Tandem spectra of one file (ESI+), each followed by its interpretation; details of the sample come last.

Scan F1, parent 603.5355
55.055: 21 (C4H7+); 57.071: 21 (C4H9+);
67.055: 36 (C5H7+); 69.071: 51 (C5H9+);
81.071: 58 (C6H9+); 83.086: 52 (C6H11+);
93.071: 17 (C7H9+); 95.086: 70 (C7H11+);
97.102: 38 (C7H13+); 109.102: 39 (C8H13+);
121.102: 34 (C9H13+); 135.117: 32 (C10H15+);
265.252: 23; 603.536: 100 (C39H71O4+ precursor)
Result: The ion is C39H71O4+. Class: Glycerolipids. Elutes at 985 s.

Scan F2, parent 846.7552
67.055: 37 (C5H7+); 69.071: 30 (C5H9+);
71.086: 27 (C5H11+); 81.070: 54 (C6H9+);
83.086: 33 (C6H11+); 95.086: 60 (C7H11+);
97.102: 29 (C7H13+); 109.102: 36 (C8H13+);
121.101: 27 (C9H13+); 123.117: 27 (C9H15+);
547.475: 39 (C35H63O4+); 549.488: 98 (C35H65O4+);
573.487: 98; 575.503: 100 (C37H67O4+)
Result: Level 3: TG 50:3 | C53H96O6 | [M+NH4]+. Sum composition; the individual chains are not resolved. Elutes at 986 s.

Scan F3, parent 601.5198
55.055: 19 (C4H7+); 67.055: 63 (C5H7+);
69.071: 44 (C5H9+); 81.071: 82 (C6H9+);
83.086: 42 (C6H11+); 93.070: 23 (C7H9+);
95.086: 84 (C7H11+); 97.102: 32 (C7H13+);
107.086: 18 (C8H11+); 109.102: 44 (C8H13+);
121.101: 33 (C9H13+); 123.117: 23 (C9H15+);
135.117: 27 (C10H15+); 601.519: 100 (C39H69O4+ precursor)
Result: The ion is C39H69O4+. Class: Glycerolipids. Elutes at 985 s.

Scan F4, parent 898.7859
67.055: 35 (C5H7+); 69.071: 18 (C5H9+);
79.055: 13 (C6H7+); 81.070: 46 (C6H9+);
83.086: 19 (C6H11+); 93.070: 21 (C7H9+);
95.086: 52 (C7H11+); 97.102: 15 (C7H13+);
109.102: 26 (C8H13+); 121.102: 21 (C9H13+);
123.117: 15 (C9H15+); 135.117: 14 (C10H15+);
599.505: 61 (C39H67O4+); 601.517: 100
Result: Level 3: TG 54:5 | C57H100O6 | [M+NH4]+. Elutes at 981 s.

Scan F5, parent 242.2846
142.159: 3 (C9H20N+ (C7H16 lost)); 184.206: 1 (C12H26N+ (C4H10 lost));
186.222: 2 (C12H28N+ (C4H8 lost)); 214.930: 1;
242.284: 100 (C16H36N+ precursor)
Result: [M]+ of C16H36N: Tetrabutylammonium, CCCC[N+](CCCC)(CCCC)CCCC, or an isomer much like it. Class: Organonitrogen compounds. Elutes at 989 s.
Chance of each structure for C16H36N [M]+: Tetrabutylammonium, CCCC[N+](CCCC)(CCCC)CCCC: 42% | not listed: 58%

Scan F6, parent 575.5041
55.055: 22 (C4H7+); 57.071: 62 (C4H9+);
67.055: 63 (C5H7+); 69.071: 45 (C5H9+);
71.086: 53 (C5H11+); 81.070: 96 (C6H9+);
83.086: 42 (C6H11+); 85.102: 33 (C6H13+);
93.070: 22 (C7H9+); 95.086: 100 (C7H11+);
97.102: 28 (C7H13+); 109.102: 51 (C8H13+);
123.117: 26 (C9H15+); 575.504: 80 (C37H67O4+ precursor)
Result: The ion is C37H67O4+. Class: Glycerolipids. Elutes at 978 s.

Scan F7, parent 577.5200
57.071: 54 (C4H9+); 67.055: 26 (C5H7+);
69.071: 37 (C5H9+); 71.086: 45 (C5H11+);
81.071: 47 (C6H9+); 83.086: 48 (C6H11+);
85.102: 27 (C6H13+); 95.086: 61 (C7H11+);
97.102: 28 (C7H13+); 109.102: 37 (C8H13+);
121.102: 16 (C9H13+); 123.117: 16 (C9H15+);
135.117: 16 (C10H15+); 577.520: 100 (C37H69O4+ precursor)
Result: The ion is C37H69O4+. Class: Glycerolipids. Elutes at 989 s.

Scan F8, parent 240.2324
57.071: 1 (C4H9+ (C11H21NO lost)); 58.066: 1 (C3H8N+ (C12H22O lost));
71.086: 1 (C5H11+ (C10H19NO lost)); 85.102: 1 (C6H13+ (C9H17NO lost));
95.086: 1 (C7H11+ (C8H19NO lost)); 109.102: 1 (C8H13+ (C7H17NO lost));
183.175: 4 (C12H23O+ (C3H7N lost)); 240.232: 100 (C15H30NO+ precursor)
Result: The ion is C15H30NO+. Elutes at 985 s.

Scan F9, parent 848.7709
67.055: 16 (C5H7+); 69.071: 14 (C5H9+);
71.086: 19 (C5H11+); 81.071: 32 (C6H9+);
83.086: 17 (C6H11+); 85.102: 12 (C6H13+);
95.086: 37 (C7H11+); 109.102: 20 (C8H13+);
121.102: 11 (C9H13+); 123.118: 11 (C9H15+);
549.487: 26; 551.504: 31 (C35H67O4+);
575.504: 100 (C37H67O4+); 577.518: 26
Result: [M+NH4]+ of TG 50:2, C53H98O6 (rule-based lipid annotation). Elutes at 979 s.

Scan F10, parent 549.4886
57.071: 57 (C4H9+); 67.055: 30 (C5H7+);
69.070: 37 (C5H9+); 71.086: 44 (C5H11+);
81.070: 54 (C6H9+); 83.086: 40 (C6H11+);
85.102: 28 (C6H13+); 95.086: 55 (C7H11+);
97.102: 29 (C7H13+); 109.102: 36 (C8H13+);
121.101: 23 (C9H13+); 123.117: 19 (C9H15+);
135.117: 16 (C10H15+); 549.488: 100 (C35H65O4+ precursor)
Result: The ion is C35H65O4+. Class: Glycerolipids. Elutes at 981 s.

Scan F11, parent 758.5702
86.097: 7 (C5H12N+); 184.073: 100 (C5H15NO4P+)
Result: Lipid PC 34:2 (C42H80NO8P, [M+H]+); chains and positions are not fixed. Elutes at 981 s.

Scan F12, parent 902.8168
67.055: 15 (C5H7+); 69.071: 14 (C5H9+);
81.070: 22 (C6H9+); 83.086: 16 (C6H11+);
95.086: 26 (C7H11+); 97.102: 13 (C7H13+);
109.102: 12 (C8H13+); 111.117: 7 (C8H15+);
121.101: 13 (C9H13+); 135.117: 10 (C10H15+);
265.252: 11; 601.519: 14 (C39H69O4+);
603.534: 100; 605.545: 14
Result: triacylglycerol; TG 54:3; C57H104O6; [M+NH4]+. Only the total of carbons and double bonds is known. Elutes at 982 s.

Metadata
Sample origin: Mus musculus
Instrument: Thermo Q Exactive HF-X Orbitrap
Method: reversed phase C18 lipidomics, positive/negative switching
Strain: C57BL/6J
Genotype: p53 K316P mutant
Extract: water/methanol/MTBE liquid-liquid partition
Material: liver
Sample metadata: experimental factor(s): p53 K316P m/m
Title: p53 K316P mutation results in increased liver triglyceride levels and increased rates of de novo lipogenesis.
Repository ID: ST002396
